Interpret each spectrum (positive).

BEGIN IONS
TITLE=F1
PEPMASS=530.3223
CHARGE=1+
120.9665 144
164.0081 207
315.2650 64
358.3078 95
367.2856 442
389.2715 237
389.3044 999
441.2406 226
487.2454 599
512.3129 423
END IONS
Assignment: Level 3: LPE 22:4 | C27H48NO7P | [M+H]+. It comes off at 2.0 min.
Peak assignments: m/z 367.2856 C22H39O4+ | m/z 389.2715 C24H37O4+ | m/z 389.3044 C25H41O3+ | m/z 441.2406 C23H38O6P+ | m/z 512.3129 C27H47NO6P+

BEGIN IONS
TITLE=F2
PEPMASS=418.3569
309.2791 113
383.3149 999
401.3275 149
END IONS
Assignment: No confident match or formula. It comes off at 2.0 min.

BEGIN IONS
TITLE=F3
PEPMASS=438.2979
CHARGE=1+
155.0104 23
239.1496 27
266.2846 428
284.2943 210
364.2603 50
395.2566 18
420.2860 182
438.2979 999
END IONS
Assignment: C21H44NO6P, seen as [M+H]+: LPE O-16:1. Compound class: ether lysophosphatidylethanolamine. It comes off at 2.1 min.
Peak assignments: m/z 155.0104 C3H8O5P+ | m/z 266.2846 C18H36N+ | m/z 284.2943 C18H38NO+ | m/z 364.2603 C18H39NO4P+ | m/z 420.2860 C21H43NO5P+ | m/z 438.2979 precursor

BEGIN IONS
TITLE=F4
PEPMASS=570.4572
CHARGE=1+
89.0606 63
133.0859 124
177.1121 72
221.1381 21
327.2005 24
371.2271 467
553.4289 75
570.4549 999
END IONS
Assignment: Ion C29H64NO9+, likely [M+NH4]+ of C29H60O9; structure open. Likely class: Organooxygen compounds. (p = 0.96). It comes off at 2.1 min.
Possible structures for C29H60O9 [M+NH4]+ (probability): CCCCCCCCCCCC(C)OCCOCCOCCOCCOCCOCCOCCOCCO, p=0.23 | CCCCCCCCCCCCCOCCOCCOCCOCCOCCOCCOCCOCCO, p=0.06 | CCCCCCC(CCCCCC)OCCOCCOCCOCCOCCOCCOCCOCCO (in silico), p=0.03 | something else, p=0.68
Peak assignments: m/z 89.0606 C4H9O2+ | m/z 133.0859 C6H13O3+ | m/z 177.1121 C8H17O4+ | m/z 221.1381 C10H21O5+ | m/z 327.2005 C14H31O8+ | m/z 371.2271 C16H35O9+ | m/z 553.4289 C29H61O9+ | m/z 570.4549 precursor

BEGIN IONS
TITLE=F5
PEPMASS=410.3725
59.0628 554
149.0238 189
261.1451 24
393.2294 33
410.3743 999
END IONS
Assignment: No annotation. It comes off at 2.1 min.

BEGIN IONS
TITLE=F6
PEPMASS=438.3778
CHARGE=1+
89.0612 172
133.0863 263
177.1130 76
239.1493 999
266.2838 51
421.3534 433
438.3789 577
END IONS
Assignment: Ion C23H52NO6+, likely [M+NH4]+ of C23H48O6; structure open. Likely class: Organooxygen compounds. (p = 0.98). It comes off at 2.2 min.
Possible structures for C23H48O6 [M+NH4]+ (probability): 2-[2-[2-[2-(2-tridecoxyethoxy)ethoxy]ethoxy]ethoxy]ethanol, CCCCCCCCCCCCCOCCOCCOCCOCCOCCO, p=0.20 | CCCCCCCCCCCC(C)OCCOCCOCCOCCOCCO (in silico), p=0.08 | CC(C)CC(C)CCCC(C)CCOCCOCCOCCOCCOCCO, p=0.03 | something else, p=0.69
Peak assignments: m/z 239.1493 C10H23O6+ | m/z 421.3534 C23H49O6+ | m/z 438.3789 precursor

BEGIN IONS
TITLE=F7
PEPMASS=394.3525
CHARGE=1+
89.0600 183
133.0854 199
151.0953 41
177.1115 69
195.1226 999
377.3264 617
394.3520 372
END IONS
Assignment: Ion C21H48NO5+, likely [M+NH4]+ of C21H44O5; structure open. Likely class: Organooxygen compounds. (p = 0.95). It comes off at 2.3 min.
Possible structures for C21H44O5 [M+NH4]+ (probability): 2-[2-[2-(2-tridecoxyethoxy)ethoxy]ethoxy]ethanol, CCCCCCCCCCCCCOCCOCCOCCOCCO, p=0.26 | 2-[2-[2-[2-(11-methyldodecoxy)ethoxy]ethoxy]ethoxy]ethanol, CC(C)CCCCCCCCCCOCCOCCOCCOCCO, p=0.03 | something else, p=0.71
Peak assignments: m/z 195.1226 C8H19O5+ | m/z 377.3264 C21H45O5+ | m/z 394.3520 precursor

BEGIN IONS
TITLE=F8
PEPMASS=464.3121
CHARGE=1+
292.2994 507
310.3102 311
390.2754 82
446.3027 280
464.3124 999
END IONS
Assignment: Lipid LPE O-18:2 (C23H46NO6P, [M+H]+); chains and positions are not fixed. (p = 0.95). It comes off at 2.3 min.
Peak assignments: m/z 292.2994 C20H38N+ | m/z 310.3102 C20H40NO+ | m/z 390.2754 C20H41NO4P+ | m/z 446.3027 C23H45NO5P+ | m/z 464.3124 precursor

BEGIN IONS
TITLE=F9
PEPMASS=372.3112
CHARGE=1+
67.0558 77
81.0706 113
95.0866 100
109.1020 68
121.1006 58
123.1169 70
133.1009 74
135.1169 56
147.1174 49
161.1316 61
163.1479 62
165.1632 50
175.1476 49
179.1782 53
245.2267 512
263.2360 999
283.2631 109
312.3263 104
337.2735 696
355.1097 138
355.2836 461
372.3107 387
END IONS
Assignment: Lipid MG 18:2 (C21H38O4, [M+NH4]+); chains and positions are not fixed. (p = 0.96). It comes off at 2.4 min.
Peak assignments: m/z 81.0706 C6H9+ | m/z 95.0866 C7H11+ | m/z 109.1020 C8H13+ | m/z 121.1006 C9H13+ | m/z 123.1169 C9H15+ | m/z 133.1009 C10H13+ | m/z 135.1169 C10H15+ | m/z 147.1174 C11H15+ | m/z 163.1479 C12H19+ | m/z 165.1632 C12H21+ | m/z 175.1476 C13H19+ | m/z 245.2267 C18H29+ | m/z 263.2360 C18H31O+ | m/z 283.2631 C18H35O2+ | m/z 337.2735 C21H37O3+ | m/z 355.2836 C21H39O4+ | m/z 372.3107 precursor

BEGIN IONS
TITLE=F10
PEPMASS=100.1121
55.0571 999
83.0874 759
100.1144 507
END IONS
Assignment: No annotation. It comes off at 2.5 min.

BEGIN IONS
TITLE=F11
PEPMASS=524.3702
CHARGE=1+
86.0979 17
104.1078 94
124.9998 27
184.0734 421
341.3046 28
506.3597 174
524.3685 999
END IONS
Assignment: Level 3: LPC 18:0 | C26H54NO7P | [M+H]+. It comes off at 2.5 min.
Peak assignments: m/z 104.1078 C5H14NO+ | m/z 124.9998 C2H6O4P+ | m/z 184.0734 C5H15NO4P+ | m/z 341.3046 C21H41O3+ | m/z 506.3597 C26H53NO6P+ | m/z 524.3685 precursor

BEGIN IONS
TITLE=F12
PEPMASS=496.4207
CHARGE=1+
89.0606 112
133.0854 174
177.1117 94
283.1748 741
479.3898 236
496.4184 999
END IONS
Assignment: Ion C26H58NO7+, likely [M+NH4]+ of C26H54O7; structure open. Likely class: Organooxygen compounds. (p = 0.99). It comes off at 2.6 min.
Possible structures for C26H54O7 [M+NH4]+ (probability): 3,6,9,12,15,18-Hexaoxadotriacontan-1-ol, CCCCCCCCCCCCCCOCCOCCOCCOCCOCCOCCO, p=0.30 | CCCCCCCCCCCCC(C)OCCOCCOCCOCCOCCOCCO (in silico), p=0.07 | something else, p=0.63
Peak assignments: m/z 283.1748 C12H27O7+ | m/z 496.4184 precursor

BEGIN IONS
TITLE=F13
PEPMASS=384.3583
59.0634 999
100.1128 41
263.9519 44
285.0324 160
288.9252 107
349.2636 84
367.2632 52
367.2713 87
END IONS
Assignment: Unknown. It comes off at 2.6 min.

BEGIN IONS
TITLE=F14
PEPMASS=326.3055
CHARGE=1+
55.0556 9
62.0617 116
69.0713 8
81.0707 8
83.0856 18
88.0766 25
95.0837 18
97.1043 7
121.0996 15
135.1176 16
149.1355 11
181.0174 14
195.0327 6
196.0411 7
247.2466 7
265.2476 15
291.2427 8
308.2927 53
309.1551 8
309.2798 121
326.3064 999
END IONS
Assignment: [M+H]+ of NAE 18:1, C20H39NO2 (rule-based lipid annotation). It comes off at 2.6 min.
Peak assignments: m/z 81.0707 C6H9+ | m/z 83.0856 C6H11+ | m/z 88.0766 C4H10NO+ | m/z 135.1176 C10H15+ | m/z 309.2798 C20H37O2+ | m/z 326.3064 precursor

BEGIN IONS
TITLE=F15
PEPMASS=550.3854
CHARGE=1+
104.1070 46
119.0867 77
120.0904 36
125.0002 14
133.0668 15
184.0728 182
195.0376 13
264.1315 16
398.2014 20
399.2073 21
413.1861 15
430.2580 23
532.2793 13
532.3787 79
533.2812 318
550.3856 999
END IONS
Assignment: [M+H]+ of LPC 20:1, C28H56NO7P (rule-based lipid annotation). It comes off at 2.7 min.
Peak assignments: m/z 104.1070 C5H14NO+ | m/z 119.0867 C9H11+ | m/z 125.0002 C2H6O4P+ | m/z 184.0728 C5H15NO4P+ | m/z 532.3787 C28H55NO6P+ | m/z 550.3856 precursor

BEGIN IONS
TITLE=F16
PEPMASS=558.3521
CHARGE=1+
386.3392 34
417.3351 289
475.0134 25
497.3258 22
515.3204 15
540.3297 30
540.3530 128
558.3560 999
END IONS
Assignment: Level 3: LPE 24:4 | C29H52NO7P | [M+H]+. Double-bond position and branching are not determined. It comes off at 2.7 min.
Peak assignments: m/z 417.3351 C27H45O3+ | m/z 558.3560 precursor

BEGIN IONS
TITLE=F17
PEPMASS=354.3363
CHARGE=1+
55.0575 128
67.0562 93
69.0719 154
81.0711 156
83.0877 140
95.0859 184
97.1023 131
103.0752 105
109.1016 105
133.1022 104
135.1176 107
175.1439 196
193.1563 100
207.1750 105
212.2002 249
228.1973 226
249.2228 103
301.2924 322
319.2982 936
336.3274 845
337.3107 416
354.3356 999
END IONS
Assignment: Composition C22H44NO2+; not identified further. (p = 1.00). It comes off at 2.7 min.
Peak assignments: m/z 95.0859 C7H11+ | m/z 97.1023 C7H13+ | m/z 103.0752 C5H11O2+ | m/z 109.1016 C8H13+ | m/z 133.1022 C10H13+ | m/z 135.1176 C10H15+ | m/z 212.2002 C13H26NO+ | m/z 228.1973 C13H26NO2+ | m/z 319.2982 C22H39O+ | m/z 336.3274 C22H42NO+ | m/z 337.3107 C22H41O2+ | m/z 354.3356 precursor

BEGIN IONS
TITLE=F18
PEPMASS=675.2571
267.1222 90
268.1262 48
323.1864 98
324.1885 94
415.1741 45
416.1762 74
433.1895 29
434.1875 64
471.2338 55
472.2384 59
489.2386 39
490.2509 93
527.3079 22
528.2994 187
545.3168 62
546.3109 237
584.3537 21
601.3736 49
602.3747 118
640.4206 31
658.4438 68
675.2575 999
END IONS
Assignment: No confident match or formula. It comes off at 2.7 min.

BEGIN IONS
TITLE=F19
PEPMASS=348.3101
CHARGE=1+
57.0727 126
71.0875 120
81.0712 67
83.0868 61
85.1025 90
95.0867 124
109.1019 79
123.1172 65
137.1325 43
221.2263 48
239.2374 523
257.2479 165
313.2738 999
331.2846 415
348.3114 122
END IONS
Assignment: Level 3: C19H38O4 | [M+NH4]+ | MG 16:0 or isomer. Belongs to monoacylglycerol. It comes off at 2.8 min.
Peak assignments: m/z 95.0867 C7H11+ | m/z 109.1019 C8H13+ | m/z 123.1172 C9H15+ | m/z 137.1325 C10H17+ | m/z 221.2263 C16H29+ | m/z 239.2374 C16H31O+ | m/z 257.2479 C16H33O2+ | m/z 313.2738 C19H37O3+ | m/z 331.2846 C19H39O4+ | m/z 348.3114 precursor

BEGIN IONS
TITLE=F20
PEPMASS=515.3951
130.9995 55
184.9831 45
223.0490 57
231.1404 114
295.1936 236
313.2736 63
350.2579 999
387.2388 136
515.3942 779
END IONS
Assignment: Unassigned. It comes off at 2.8 min.

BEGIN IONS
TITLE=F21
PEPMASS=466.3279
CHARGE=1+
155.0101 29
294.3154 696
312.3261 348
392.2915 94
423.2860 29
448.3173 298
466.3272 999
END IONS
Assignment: Composition C23H49NO6P+; not identified further. Likely class: Glycerophospholipids. (p = 1.00). It comes off at 3.0 min.
Peak assignments: m/z 155.0101 C3H8O5P+ | m/z 294.3154 C20H40N+ | m/z 312.3261 C20H42NO+ | m/z 392.2915 C20H43NO4P+ | m/z 423.2860 C21H44O6P+ | m/z 448.3173 C23H47NO5P+ | m/z 466.3272 precursor

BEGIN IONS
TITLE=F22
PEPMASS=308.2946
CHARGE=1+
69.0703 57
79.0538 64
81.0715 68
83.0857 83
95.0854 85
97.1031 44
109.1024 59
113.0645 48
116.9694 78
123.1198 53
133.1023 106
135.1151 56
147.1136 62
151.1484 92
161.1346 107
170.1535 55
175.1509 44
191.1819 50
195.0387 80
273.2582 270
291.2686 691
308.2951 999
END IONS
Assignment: Composition C20H38NO+; not identified further. (p = 0.98). It comes off at 3.0 min.
Peak assignments: m/z 69.0703 C5H9+ | m/z 79.0538 C6H7+ | m/z 83.0857 C6H11+ | m/z 95.0854 C7H11+ | m/z 109.1024 C8H13+ | m/z 133.1023 C10H13+ | m/z 151.1484 C11H19+ | m/z 170.1535 C10H20NO+ | m/z 273.2582 C20H33+ | m/z 291.2686 C20H35O+ | m/z 308.2951 precursor

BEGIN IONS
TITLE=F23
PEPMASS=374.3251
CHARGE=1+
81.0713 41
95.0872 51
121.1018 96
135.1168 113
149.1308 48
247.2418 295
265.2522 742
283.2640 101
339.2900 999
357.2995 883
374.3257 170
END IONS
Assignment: Lipid MG 18:1 (C21H40O4, [M+NH4]+); chains and positions are not fixed. (p = 0.91). It comes off at 3.0 min.
Peak assignments: m/z 121.1018 C9H13+ | m/z 135.1168 C10H15+ | m/z 247.2418 C18H31+ | m/z 265.2522 C18H33O+ | m/z 283.2640 C18H35O2+ | m/z 339.2900 C21H39O3+ | m/z 357.2995 C21H41O4+ | m/z 374.3257 precursor

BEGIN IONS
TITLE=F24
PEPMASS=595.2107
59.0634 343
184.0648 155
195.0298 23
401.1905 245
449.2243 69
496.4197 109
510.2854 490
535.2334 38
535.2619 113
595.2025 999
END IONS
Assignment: No annotation. It comes off at 3.0 min.

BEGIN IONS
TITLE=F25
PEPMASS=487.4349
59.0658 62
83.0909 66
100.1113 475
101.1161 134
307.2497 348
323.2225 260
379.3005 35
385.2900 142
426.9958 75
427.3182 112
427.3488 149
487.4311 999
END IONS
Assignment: Unassigned. It comes off at 3.2 min.

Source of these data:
Species: Mus musculus
Strain: BL6 (C57BL/6J)
Time: 36 weeks of age
Method: QTOF positive mode
Treatment: high-fat diet (54% kcal lard)
Material: sciatic nerve
Genotype: db/+ heterozygote
Study: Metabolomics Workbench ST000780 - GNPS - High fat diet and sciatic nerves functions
